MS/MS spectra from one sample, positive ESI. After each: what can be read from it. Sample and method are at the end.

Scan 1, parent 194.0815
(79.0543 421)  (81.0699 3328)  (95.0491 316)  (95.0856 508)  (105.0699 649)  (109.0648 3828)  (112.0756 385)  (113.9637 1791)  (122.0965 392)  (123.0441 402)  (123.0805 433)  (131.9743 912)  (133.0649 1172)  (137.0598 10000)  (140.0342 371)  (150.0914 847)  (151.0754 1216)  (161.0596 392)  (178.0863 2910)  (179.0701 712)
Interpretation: Composition C10H12NO3+; not identified further. Retention time: 2.5 min.
Peak formulas, by exact mass: 79.0543 C6H7+ (loss of C4H5NO3); 81.0699 C6H9+ (loss of C4H3NO3); 95.0856 C7H11+ (loss of C3HNO3); 105.0699 C8H9+ (loss of C2H3NO3); 109.0648 C7H9O+ (loss of C3H3NO2); 123.0441 C7H7O2+ (loss of C3H5NO); 123.0805 C8H11O+ (loss of C2HNO2); 133.0649 C9H9O+ (loss of CH3NO2); 137.0598 C8H9O2+ (loss of C2H3NO); 150.0914 C9H12NO+ (loss of CO2); 151.0754 C9H11O2+ (loss of HNCO)

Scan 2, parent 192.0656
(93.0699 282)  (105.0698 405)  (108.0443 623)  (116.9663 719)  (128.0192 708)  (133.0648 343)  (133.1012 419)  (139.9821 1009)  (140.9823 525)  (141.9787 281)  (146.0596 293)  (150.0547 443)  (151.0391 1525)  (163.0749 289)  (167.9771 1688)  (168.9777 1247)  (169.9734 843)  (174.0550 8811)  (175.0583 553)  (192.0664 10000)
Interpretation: Composition C10H10NO3+; not identified further. Retention time: 2.1 min.
Peak formulas, by exact mass: 105.0698 C8H9+ (loss of C2HNO3); 108.0443 C6H6NO+ (loss of C4H4O2); 150.0547 C8H8NO2+ (loss of C2H2O); 151.0391 C8H7O3+ (loss of C2H3N); 174.0550 C10H8NO2+ (loss of H2O); 192.0664 precursor

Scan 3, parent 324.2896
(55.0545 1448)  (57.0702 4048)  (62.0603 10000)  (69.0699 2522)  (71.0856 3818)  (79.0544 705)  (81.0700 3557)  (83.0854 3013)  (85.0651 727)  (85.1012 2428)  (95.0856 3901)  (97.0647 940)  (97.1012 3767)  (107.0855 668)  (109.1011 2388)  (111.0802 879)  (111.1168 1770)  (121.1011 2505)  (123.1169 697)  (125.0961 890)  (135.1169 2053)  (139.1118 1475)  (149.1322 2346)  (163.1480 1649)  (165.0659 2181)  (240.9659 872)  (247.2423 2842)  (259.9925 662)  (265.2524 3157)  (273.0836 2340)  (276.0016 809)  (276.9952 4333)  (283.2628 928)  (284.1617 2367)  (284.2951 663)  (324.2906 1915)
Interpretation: Level 3: NAE 18:2 | C20H37NO2 | [M+H]+. The chain is known only by its carbons and double bonds. Retention time: 2.2 min.
Peak formulas, by exact mass: 55.0545 C4H7+; 57.0702 C4H9+; 62.0603 C2H8NO+; 69.0699 C5H9+; 71.0856 C5H11+; 79.0544 C6H7+; 81.0700 C6H9+; 83.0854 C6H11+; 85.0651 C5H9O+; 85.1012 C6H13+; 95.0856 C7H11+; 97.0647 C6H9O+; 97.1012 C7H13+; 107.0855 C8H11+; 109.1011 C8H13+; 111.0802 C7H11O+; 111.1168 C8H15+; 121.1011 C9H13+; 123.1169 C9H15+; 125.0961 C8H13O+ (loss of C12H25NO); 135.1169 C10H15+ (loss of C10H23NO2); 139.1118 C9H15O+ (loss of C11H23NO); 149.1322 C11H17+ (loss of C9H21NO2); 163.1480 C12H19+ (loss of C8H19NO2); 247.2423 C18H31+ (loss of C2H7NO2); 265.2524 C18H33O+ (loss of C2H5NO); 283.2628 C18H35O2+ (loss of C2H3N); 324.2906 precursor

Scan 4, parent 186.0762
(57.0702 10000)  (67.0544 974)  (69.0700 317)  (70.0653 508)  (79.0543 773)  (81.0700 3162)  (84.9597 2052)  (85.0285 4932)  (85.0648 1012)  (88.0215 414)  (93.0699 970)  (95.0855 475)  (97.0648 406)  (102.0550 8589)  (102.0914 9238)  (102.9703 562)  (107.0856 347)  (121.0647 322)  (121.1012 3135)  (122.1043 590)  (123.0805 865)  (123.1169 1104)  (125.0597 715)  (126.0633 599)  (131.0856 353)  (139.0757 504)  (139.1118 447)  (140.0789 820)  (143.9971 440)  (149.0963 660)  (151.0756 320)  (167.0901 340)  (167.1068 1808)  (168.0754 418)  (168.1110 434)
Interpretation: Composition C8H12NO4+; not identified further. Retention time: 2.9 min.
Peak formulas, by exact mass: 57.0702 C4H9+ (loss of C4H3NO4); 67.0544 C5H7+ (loss of C3H5NO4); 70.0653 C4H8N+ (loss of C4H4O4); 79.0543 C6H7+ (loss of C2H5NO4); 81.0700 C6H9+ (loss of C2H3NO4); 85.0285 C4H5O2+ (loss of C4H7NO2); 85.0648 C5H9O+ (loss of C3H3NO3); 93.0699 C7H9+ (loss of CH3NO4); 95.0855 C7H11+ (loss of CHNO4); 97.0648 C6H9O+ (loss of C2H3NO3); 102.0550 C4H8NO2+ (loss of C4H4O2); 102.0914 C5H12NO+ (loss of C3O3); 125.0597 C7H9O2+ (loss of CH3NO2)

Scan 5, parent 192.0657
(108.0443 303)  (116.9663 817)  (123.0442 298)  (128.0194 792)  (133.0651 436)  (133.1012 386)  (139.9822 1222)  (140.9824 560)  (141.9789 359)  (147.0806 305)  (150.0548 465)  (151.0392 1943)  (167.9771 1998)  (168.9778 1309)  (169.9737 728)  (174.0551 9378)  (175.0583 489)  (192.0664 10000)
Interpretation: Composition C10H10NO3+; not identified further. Retention time: 2.9 min.
Peak formulas, by exact mass: 133.0651 C9H9O+ (loss of CHNO2); 150.0548 C8H8NO2+ (loss of C2H2O); 151.0392 C8H7O3+ (loss of C2H3N); 174.0551 C10H8NO2+ (loss of H2O); 192.0664 precursor

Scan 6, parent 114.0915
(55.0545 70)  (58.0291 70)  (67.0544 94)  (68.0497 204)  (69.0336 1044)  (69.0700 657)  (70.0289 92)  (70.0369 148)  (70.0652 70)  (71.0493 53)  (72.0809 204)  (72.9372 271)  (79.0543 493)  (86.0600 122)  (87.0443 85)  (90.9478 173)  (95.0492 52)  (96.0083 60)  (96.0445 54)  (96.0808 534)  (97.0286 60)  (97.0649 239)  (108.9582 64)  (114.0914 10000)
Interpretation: Composition C6H12NO+; not identified further. Retention time: 3.2 min.
Peak formulas, by exact mass: 55.0545 C4H7+ (loss of C2H5NO); 58.0291 C2H4NO+ (loss of C4H8); 67.0544 C5H7+ (loss of CH5NO); 68.0497 C4H6N+ (loss of C2H6O); 69.0336 C4H5O+ (loss of C2H7N); 69.0700 C5H9+ (loss of CH3NO); 70.0289 C3H4NO+ (loss of C3H8); 70.0652 C4H8N+ (loss of C2H4O); 71.0493 C4H7O+ (loss of C2H5N); 72.0809 C4H10N+ (loss of C2H2O); 79.0543 C6H7+ (loss of H2O + NH3); 86.0600 C4H8NO+ (loss of C2H4); 96.0808 C6H10N+ (loss of H2O); 97.0649 C6H9O+ (loss of NH3); 114.0914 precursor

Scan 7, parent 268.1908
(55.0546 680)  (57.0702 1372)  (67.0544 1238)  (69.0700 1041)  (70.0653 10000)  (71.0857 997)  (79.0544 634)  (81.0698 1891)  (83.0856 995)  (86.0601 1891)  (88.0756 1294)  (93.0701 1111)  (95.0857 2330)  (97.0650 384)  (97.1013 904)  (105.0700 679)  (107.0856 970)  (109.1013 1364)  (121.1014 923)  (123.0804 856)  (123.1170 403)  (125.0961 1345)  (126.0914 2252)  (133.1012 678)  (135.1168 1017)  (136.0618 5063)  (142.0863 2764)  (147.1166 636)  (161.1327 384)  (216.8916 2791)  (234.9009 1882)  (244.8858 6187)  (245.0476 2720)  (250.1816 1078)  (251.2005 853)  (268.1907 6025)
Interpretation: Composition C15H26NO3+; not identified further. Retention time: 1.9 min.
Peak formulas, by exact mass: 55.0546 C4H7+; 57.0702 C4H9+; 67.0544 C5H7+; 69.0700 C5H9+ (loss of C10H17NO3); 70.0653 C4H8N+ (loss of C11H18O3); 71.0857 C5H11+ (loss of C10H15NO3); 79.0544 C6H7+ (loss of C9H19NO3); 81.0698 C6H9+ (loss of C9H17NO3); 83.0856 C6H11+ (loss of C9H15NO3); 86.0601 C4H8NO+ (loss of C11H18O2); 88.0756 C4H10NO+ (loss of C11H16O2); 93.0701 C7H9+ (loss of C8H17NO3); 95.0857 C7H11+ (loss of C8H15NO3); 97.1013 C7H13+ (loss of C8H13NO3); 105.0700 C8H9+ (loss of C7H17NO3); 107.0856 C8H11+ (loss of C7H15NO3); 109.1013 C8H13+ (loss of C7H13NO3); 121.1014 C9H13+ (loss of C6H13NO3); 123.0804 C8H11O+ (loss of C7H15NO2); 123.1170 C9H15+ (loss of C6H11NO3); 125.0961 C8H13O+ (loss of C7H13NO2); 126.0914 C7H12NO+ (loss of C8H14O2); 133.1012 C10H13+ (loss of C5H13NO3); 135.1168 C10H15+ (loss of C5H11NO3); 142.0863 C7H12NO2+ (loss of C8H14O); 147.1166 C11H15+ (loss of C4H11NO3); 268.1907 precursor

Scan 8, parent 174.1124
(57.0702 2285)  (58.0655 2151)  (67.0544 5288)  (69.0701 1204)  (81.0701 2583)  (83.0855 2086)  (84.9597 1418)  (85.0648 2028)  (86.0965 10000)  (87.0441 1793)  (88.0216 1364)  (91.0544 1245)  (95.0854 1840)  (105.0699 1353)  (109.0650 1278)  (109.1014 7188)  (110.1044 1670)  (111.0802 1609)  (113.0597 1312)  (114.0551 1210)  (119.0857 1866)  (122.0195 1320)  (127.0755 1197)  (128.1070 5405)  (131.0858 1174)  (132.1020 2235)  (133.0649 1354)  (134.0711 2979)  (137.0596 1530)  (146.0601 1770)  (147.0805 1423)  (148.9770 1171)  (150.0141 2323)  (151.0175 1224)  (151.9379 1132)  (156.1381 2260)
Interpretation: Likely formula C8H15NO3 ([M+H]+, ion C8H16NO3+). Likely class: Carboxylic acids and derivatives. Retention time: 3.9 min.
Peak formulas, by exact mass: 57.0702 C4H9+ (loss of C4H7NO3); 58.0655 C3H8N+ (loss of C5H8O3); 67.0544 C5H7+ (loss of C3H9NO3); 69.0701 C5H9+ (loss of C3H7NO3); 81.0701 C6H9+ (loss of C2H7NO3); 83.0855 C6H11+ (loss of C2H5NO3); 85.0648 C5H9O+ (loss of C3H7NO2); 86.0965 C5H12N+ (loss of C3H4O3); 87.0441 C4H7O2+ (loss of C4H9NO); 91.0544 C7H7+ (loss of CH9NO3); 95.0854 C7H11+ (loss of CH5NO3); 109.0650 C7H9O+ (loss of CH7NO2); 111.0802 C7H11O+ (loss of CH5NO2); 113.0597 C6H9O2+ (loss of C2H7NO); 114.0551 C5H8NO2+ (loss of C3H8O); 127.0755 C7H11O2+ (loss of CH5NO); 128.1070 C7H14NO+ (loss of CH2O2); 132.1020 C6H14NO2+ (loss of C2H2O)
Possible structures for C8H15NO3 [M+H]+ (probability): N-acetyl-l-leucine, CC(=O)NC(CC(C)C)C(=O)O, p=0.40; N-Acetyl-allo-isoleucine, CCC(C)C(NC(C)=O)C(=O)O, p=0.05; N-acetyl-d-norleucine, CCCCC(NC(C)=O)C(=O)O, p=0.05; not listed, p=0.50

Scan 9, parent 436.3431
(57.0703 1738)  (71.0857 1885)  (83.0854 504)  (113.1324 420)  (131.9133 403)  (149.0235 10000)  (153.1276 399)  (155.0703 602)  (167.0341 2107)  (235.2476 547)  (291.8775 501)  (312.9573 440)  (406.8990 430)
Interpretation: Likely formula C26H42O4 ([M+NH4]+, ion C26H46NO4+). Likely class: Benzene and substituted derivatives. Retention time: 3.8 min.
Peak formulas, by exact mass: 57.0703 C4H9+; 71.0857 C5H11+; 83.0854 C6H11+; 113.1324 C8H17+; 149.0235 C8H5O3+; 155.0703 C8H11O3+; 167.0341 C8H7O4+
Possible structures for C26H42O4 [M+NH4]+ (probability): Dinonyl phthalate, CCCCCCCCCOC(=O)c1ccccc1C(=O)OCCCCCCCCC, p=0.11; Octyl decyl phthalate, CCCCCCCCCCOC(=O)c1ccccc1C(=O)OCCCCCCCC, p=0.05; 1-O-heptyl 2-O-undecyl benzene-1,2-dicarboxylate, CCCCCCCCCCCOC(=O)c1ccccc1C(=O)OCCCCCCC, p=0.04; bis(2-ethylheptyl) benzene-1,2-dicarboxylate, CCCCCC(CC)COC(=O)c1ccccc1C(=O)OCC(CC)CCCCC, p=0.03; not listed, p=0.77

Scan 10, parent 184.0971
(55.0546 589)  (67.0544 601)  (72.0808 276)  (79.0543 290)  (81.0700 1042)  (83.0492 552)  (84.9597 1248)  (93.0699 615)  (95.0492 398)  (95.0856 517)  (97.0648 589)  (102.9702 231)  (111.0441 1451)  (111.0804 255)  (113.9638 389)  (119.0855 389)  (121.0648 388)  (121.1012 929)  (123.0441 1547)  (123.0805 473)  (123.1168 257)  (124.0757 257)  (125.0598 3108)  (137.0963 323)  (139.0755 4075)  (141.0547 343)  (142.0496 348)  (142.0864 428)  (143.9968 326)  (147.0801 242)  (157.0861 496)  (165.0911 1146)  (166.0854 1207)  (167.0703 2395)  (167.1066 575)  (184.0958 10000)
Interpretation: Likely formula C9H13NO3 ([M+H]+, ion C9H14NO3+). Retention time: 1.5 min.
Peak formulas, by exact mass: 55.0546 C4H7+ (loss of C5H7NO3); 67.0544 C5H7+ (loss of C4H7NO3); 72.0808 C4H10N+ (loss of C5H4O3); 79.0543 C6H7+ (loss of C3H7NO3); 81.0700 C6H9+ (loss of C3H5NO3); 83.0492 C5H7O+ (loss of C4H7NO2); 93.0699 C7H9+ (loss of C2H5NO3); 95.0492 C6H7O+ (loss of C3H7NO2); 95.0856 C7H11+ (loss of C2H3NO3); 97.0648 C6H9O+ (loss of C3H5NO2); 111.0441 C6H7O2+ (loss of C3H7NO); 111.0804 C7H11O+ (loss of C2H3NO2); 121.0648 C8H9O+ (loss of CH5NO2); 123.0441 C7H7O2+ (loss of C2H7NO); 123.0805 C8H11O+ (loss of CH3NO2); 124.0757 C7H10NO+ (loss of C2H4O2); 125.0598 C7H9O2+ (loss of C2H5NO); 139.0755 C8H11O2+ (loss of CH3NO); 141.0547 C7H9O3+ (loss of C2H5N); 142.0496 C6H8NO3+ (loss of C3H6); 142.0864 C7H12NO2+ (loss of C2H2O); 157.0861 C8H13O3+ (loss of HCN); 166.0854 C9H12NO2+ (loss of H2O); 167.0703 C9H11O3+ (loss of NH3); 184.0958 precursor
Possible structures for C9H13NO3 [M+H]+ (probability): 3-Aipta, CC(=O)C1=C(O)C(C(C)C)NC1=O, p=0.20; not listed, p=0.80

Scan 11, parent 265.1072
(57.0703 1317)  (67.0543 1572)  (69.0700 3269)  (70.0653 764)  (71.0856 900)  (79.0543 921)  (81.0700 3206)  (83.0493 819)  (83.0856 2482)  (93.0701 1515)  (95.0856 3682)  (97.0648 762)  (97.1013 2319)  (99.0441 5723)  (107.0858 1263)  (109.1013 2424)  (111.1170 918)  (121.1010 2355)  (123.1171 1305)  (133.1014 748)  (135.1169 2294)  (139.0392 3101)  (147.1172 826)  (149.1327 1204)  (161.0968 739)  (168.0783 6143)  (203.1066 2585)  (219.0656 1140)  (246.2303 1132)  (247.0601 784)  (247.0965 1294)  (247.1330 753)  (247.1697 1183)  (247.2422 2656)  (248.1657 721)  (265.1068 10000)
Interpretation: Formula only (level 4): ion C14H17O5+; adduct uncertain. Retention time: 3.4 min.
Peak formulas, by exact mass: 57.0703 C4H9+; 67.0543 C5H7+ (loss of C9H10O5); 69.0700 C5H9+ (loss of C9H8O5); 71.0856 C5H11+ (loss of C9H6O5); 79.0543 C6H7+ (loss of C8H10O5); 81.0700 C6H9+ (loss of C8H8O5); 83.0493 C5H7O+ (loss of C9H10O4); 83.0856 C6H11+ (loss of C8H6O5); 93.0701 C7H9+ (loss of C7H8O5); 95.0856 C7H11+ (loss of C7H6O5); 97.0648 C6H9O+ (loss of C8H8O4); 97.1013 C7H13+ (loss of C7H4O5); 99.0441 C5H7O2+ (loss of C9H10O3); 107.0858 C8H11+ (loss of C6H6O5); 109.1013 C8H13+ (loss of C6H4O5); 121.1010 C9H13+ (loss of C5H4O5); 133.1014 C10H13+ (loss of C4H4O5); 135.1169 C10H15+ (loss of C4H2O5); 139.0392 C7H7O3+ (loss of C7H10O2); 147.1172 C11H15+ (loss of C3H2O5); 149.1327 C11H17+ (loss of C3O5); 161.0968 C11H13O+ (loss of C3H4O4); 168.0783 C9H12O3+•; 203.1066 C13H15O2+ (loss of CH2O3); 219.0656 C12H11O4+ (loss of C2H6O); 247.0965 C14H15O4+ (loss of H2O); 265.1068 precursor

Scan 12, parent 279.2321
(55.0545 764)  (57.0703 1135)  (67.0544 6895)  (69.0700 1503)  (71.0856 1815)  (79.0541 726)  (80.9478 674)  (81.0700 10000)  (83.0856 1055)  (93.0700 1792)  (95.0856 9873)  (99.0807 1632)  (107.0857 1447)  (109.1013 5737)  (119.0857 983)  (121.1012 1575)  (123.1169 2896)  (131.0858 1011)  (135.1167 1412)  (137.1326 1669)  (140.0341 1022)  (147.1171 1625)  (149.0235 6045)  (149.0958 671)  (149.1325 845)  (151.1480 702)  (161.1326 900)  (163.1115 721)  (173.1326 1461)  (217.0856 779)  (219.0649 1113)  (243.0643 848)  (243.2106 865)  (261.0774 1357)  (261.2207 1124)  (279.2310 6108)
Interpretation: Composition C18H31O2+; not identified further. Retention time: 3.9 min.
Peak formulas, by exact mass: 55.0545 C4H7+; 57.0703 C4H9+; 67.0544 C5H7+; 69.0700 C5H9+; 71.0856 C5H11+; 79.0541 C6H7+; 81.0700 C6H9+ (loss of C12H22O2); 83.0856 C6H11+ (loss of C12H20O2); 93.0700 C7H9+ (loss of C11H22O2); 95.0856 C7H11+ (loss of C11H20O2); 99.0807 C6H11O+ (loss of C12H20O); 107.0857 C8H11+ (loss of C10H20O2); 109.1013 C8H13+ (loss of C10H18O2); 119.0857 C9H11+ (loss of C9H20O2); 121.1012 C9H13+ (loss of C9H18O2); 123.1169 C9H15+ (loss of C9H16O2); 131.0858 C10H11+ (loss of C8H20O2); 135.1167 C10H15+ (loss of C8H16O2); 137.1326 C10H17+ (loss of C8H14O2); 147.1171 C11H15+ (loss of C7H16O2); 149.0958 C10H13O+ (loss of C8H18O); 149.1325 C11H17+ (loss of C7H14O2); 151.1480 C11H19+ (loss of C7H12O2); 161.1326 C12H17+ (loss of C6H14O2); 163.1115 C11H15O+ (loss of C7H16O); 243.2106 C18H27+ (loss of 2 H2O); 261.2207 C18H29O+ (loss of H2O); 279.2310 precursor

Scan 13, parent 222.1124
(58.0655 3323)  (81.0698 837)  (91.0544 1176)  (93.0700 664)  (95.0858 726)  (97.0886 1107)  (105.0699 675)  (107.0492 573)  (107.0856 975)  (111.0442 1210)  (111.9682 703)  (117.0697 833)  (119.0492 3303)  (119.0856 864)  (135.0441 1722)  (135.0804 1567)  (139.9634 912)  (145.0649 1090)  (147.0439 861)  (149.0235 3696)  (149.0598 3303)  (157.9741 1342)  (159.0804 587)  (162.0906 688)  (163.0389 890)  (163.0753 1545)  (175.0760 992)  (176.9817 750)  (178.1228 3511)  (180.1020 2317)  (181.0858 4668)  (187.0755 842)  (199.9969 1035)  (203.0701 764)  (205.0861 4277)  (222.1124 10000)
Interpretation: Composition C12H16NO3+; not identified further. Retention time: 2.5 min.
Peak formulas, by exact mass: 81.0698 C6H9+ (loss of C6H7NO3); 91.0544 C7H7+ (loss of C5H9NO3); 93.0700 C7H9+ (loss of C5H7NO3); 95.0858 C7H11+ (loss of C5H5NO3); 105.0699 C8H9+ (loss of C4H7NO3); 107.0492 C7H7O+ (loss of C5H9NO2); 107.0856 C8H11+ (loss of C4H5NO3); 111.0442 C6H7O2+ (loss of C6H9NO); 117.0697 C9H9+ (loss of C3H7NO3); 119.0492 C8H7O+ (loss of C4H9NO2); 119.0856 C9H11+ (loss of C3H5NO3); 135.0441 C8H7O2+ (loss of C4H9NO); 135.0804 C9H11O+ (loss of C3H5NO2); 145.0649 C10H9O+ (loss of C2H7NO2); 147.0439 C9H7O2+ (loss of C3H9NO); 149.0235 C8H5O3+ (loss of C4H11N); 149.0598 C9H9O2+ (loss of C3H7NO); 159.0804 C11H11O+ (loss of CH5NO2); 162.0906 C10H12NO+ (loss of C2H4O2); 163.0389 C9H7O3+ (loss of C3H9N); 163.0753 C10H11O2+ (loss of C2H5NO); 175.0760 C11H11O2+ (loss of CH5NO); 178.1228 C11H16NO+ (loss of CO2); 180.1020 C10H14NO2+ (loss of C2H2O); 181.0858 C10H13O3+ (loss of C2H3N); 187.0755 C12H11O2+ (loss of H2O + NH3); 205.0861 C12H13O3+ (loss of NH3); 222.1124 precursor

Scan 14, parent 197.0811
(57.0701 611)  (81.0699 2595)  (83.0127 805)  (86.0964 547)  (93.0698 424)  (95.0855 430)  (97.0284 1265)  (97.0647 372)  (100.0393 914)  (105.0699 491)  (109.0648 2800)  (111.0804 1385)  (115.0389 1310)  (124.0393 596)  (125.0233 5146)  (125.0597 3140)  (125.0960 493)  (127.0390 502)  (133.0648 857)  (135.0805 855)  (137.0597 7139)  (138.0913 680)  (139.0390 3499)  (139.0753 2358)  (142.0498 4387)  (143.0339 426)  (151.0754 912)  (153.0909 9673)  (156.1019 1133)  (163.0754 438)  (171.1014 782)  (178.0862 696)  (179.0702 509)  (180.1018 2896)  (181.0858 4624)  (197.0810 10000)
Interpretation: Composition C10H13O4+; not identified further. Retention time: 1.7 min.
Peak formulas, by exact mass: 57.0701 C4H9+ (loss of C6H4O4); 81.0699 C6H9+ (loss of C4H4O4); 83.0127 C4H3O2+ (loss of C6H10O2); 93.0698 C7H9+ (loss of C3H4O4); 95.0855 C7H11+ (loss of C3H2O4); 97.0284 C5H5O2+ (loss of C5H8O2); 105.0699 C8H9+ (loss of C2H4O4); 109.0648 C7H9O+ (loss of C3H4O3); 111.0804 C7H11O+ (loss of C3H2O3); 115.0389 C5H7O3+ (loss of C5H6O); 125.0233 C6H5O3+ (loss of C4H8O); 125.0597 C7H9O2+ (loss of C3H4O2); 125.0960 C8H13O+ (loss of C2O3); 127.0390 C6H7O3+ (loss of C4H6O); 133.0648 C9H9O+ (loss of CH2O2 + H2O); 135.0805 C9H11O+ (loss of CH2O3); 137.0597 C8H9O2+ (loss of C2H4O2); 139.0390 C7H7O3+ (loss of C3H6O); 139.0753 C8H11O2+ (loss of C2H2O2); 143.0339 C6H7O4+ (loss of C4H6); 151.0754 C9H11O2+ (loss of CH2O2); 153.0909 C9H13O2+ (loss of CO2); 179.0702 C10H11O3+ (loss of H2O); 197.0810 precursor

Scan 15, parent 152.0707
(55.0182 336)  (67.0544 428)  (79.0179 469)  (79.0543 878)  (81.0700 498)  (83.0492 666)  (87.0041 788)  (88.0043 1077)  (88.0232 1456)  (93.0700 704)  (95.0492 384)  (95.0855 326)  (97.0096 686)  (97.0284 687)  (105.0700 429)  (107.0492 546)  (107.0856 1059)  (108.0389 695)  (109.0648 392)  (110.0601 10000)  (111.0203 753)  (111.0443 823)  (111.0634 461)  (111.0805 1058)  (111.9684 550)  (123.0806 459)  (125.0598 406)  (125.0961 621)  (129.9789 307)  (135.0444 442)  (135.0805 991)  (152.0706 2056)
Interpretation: Composition C8H10NO2+; not identified further. Retention time: 3.6 min.
Peak formulas, by exact mass: 67.0544 C5H7+ (loss of C3H3NO2); 79.0179 C5H3O+ (loss of C3H7NO); 79.0543 C6H7+ (loss of C2H3NO2); 81.0700 C6H9+ (loss of C2HNO2); 83.0492 C5H7O+ (loss of C3H3NO); 93.0700 C7H9+ (loss of CHNO2); 97.0284 C5H5O2+ (loss of C3H5N); 107.0492 C7H7O+ (loss of CH3NO); 110.0601 C6H8NO+ (loss of C2H2O); 111.0443 C6H7O2+ (loss of C2H3N); 125.0598 C7H9O2+ (loss of HCN); 135.0444 C8H7O2+ (loss of NH3); 152.0706 precursor
Possible structures for C8H9NO2 [M+H]+ (probability): Acetaminophen, CC(=O)Nc1ccc(O)cc1, p=0.24; 3-Acetamidophenol, CC(=O)Nc1cccc(O)c1, p=0.08; 1H-azepin-2-yl acetate, CC(=O)OC1=CC=CC=CN1, p=0.03; not listed, p=0.65

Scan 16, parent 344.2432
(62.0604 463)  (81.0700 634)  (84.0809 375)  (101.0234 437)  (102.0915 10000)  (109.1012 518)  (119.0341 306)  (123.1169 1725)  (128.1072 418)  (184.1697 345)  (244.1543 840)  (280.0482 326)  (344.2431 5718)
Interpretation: Likely formula C18H33NO5 ([M+H]+, ion C18H34NO5+). Likely class: Fatty Acyls. Retention time: 3.5 min.
Peak formulas, by exact mass: 62.0604 C2H8NO+; 81.0700 C6H9+; 101.0234 C4H5O3+; 102.0915 C5H12NO+; 109.1012 C8H13+; 123.1169 C9H15+; 128.1072 C7H14NO+; 244.1543 C12H22NO4+ (loss of C6H12O); 344.2431 precursor
Possible structures for C18H33NO5 [M+H]+ (probability): CCCOC(=O)CCC(=O)OC1CC(C)(C)N(CCO)C(C)(C)C1 (in silico), p=0.07; CC(C)OC(=O)CCC(=O)OC1CC(C)(C)N(CCO)C(C)(C)C1 (in silico), p=0.04; not listed, p=0.89

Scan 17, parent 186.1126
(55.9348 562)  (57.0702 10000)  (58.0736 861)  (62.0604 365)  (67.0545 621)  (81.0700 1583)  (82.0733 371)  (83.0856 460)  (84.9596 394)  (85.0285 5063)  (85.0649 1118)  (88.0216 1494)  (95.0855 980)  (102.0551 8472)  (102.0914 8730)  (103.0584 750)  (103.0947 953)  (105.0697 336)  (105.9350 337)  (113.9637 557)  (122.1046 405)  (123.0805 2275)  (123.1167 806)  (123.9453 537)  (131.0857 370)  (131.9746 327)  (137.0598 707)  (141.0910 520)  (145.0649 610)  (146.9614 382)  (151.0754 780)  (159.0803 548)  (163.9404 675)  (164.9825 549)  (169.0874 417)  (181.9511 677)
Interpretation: Composition C9H16NO3+; not identified further. Retention time: 2.4 min.
Peak formulas, by exact mass: 57.0702 C4H9+ (loss of C5H7NO3); 67.0545 C5H7+ (loss of C4H9NO3); 81.0700 C6H9+ (loss of C3H7NO3); 83.0856 C6H11+ (loss of C3H5NO3); 85.0285 C4H5O2+ (loss of C5H11NO); 85.0649 C5H9O+ (loss of C4H7NO2); 95.0855 C7H11+ (loss of C2H5NO3); 102.0551 C4H8NO2+ (loss of C5H8O); 102.0914 C5H12NO+ (loss of C4H4O2); 123.0805 C8H11O+ (loss of CH5NO2); 137.0598 C8H9O2+ (loss of CH7NO); 141.0910 C8H13O2+ (loss of CH3NO); 151.0754 C9H11O2+ (loss of H2O + NH3)

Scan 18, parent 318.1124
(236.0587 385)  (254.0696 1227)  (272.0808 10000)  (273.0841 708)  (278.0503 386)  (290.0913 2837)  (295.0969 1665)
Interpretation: Not annotated. Retention time: 3.7 min.

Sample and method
Organism or sample type: Alternaria
Acquired on: Q Exactive
Preparation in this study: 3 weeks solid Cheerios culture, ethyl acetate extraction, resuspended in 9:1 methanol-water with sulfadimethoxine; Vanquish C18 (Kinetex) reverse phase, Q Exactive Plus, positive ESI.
Time: 3 weeks
Extract: ethyl acetate
Method: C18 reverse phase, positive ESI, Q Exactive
Material: fungal culture extract
Dataset: Chemical and Genetic Fungal Diversity
MassIVE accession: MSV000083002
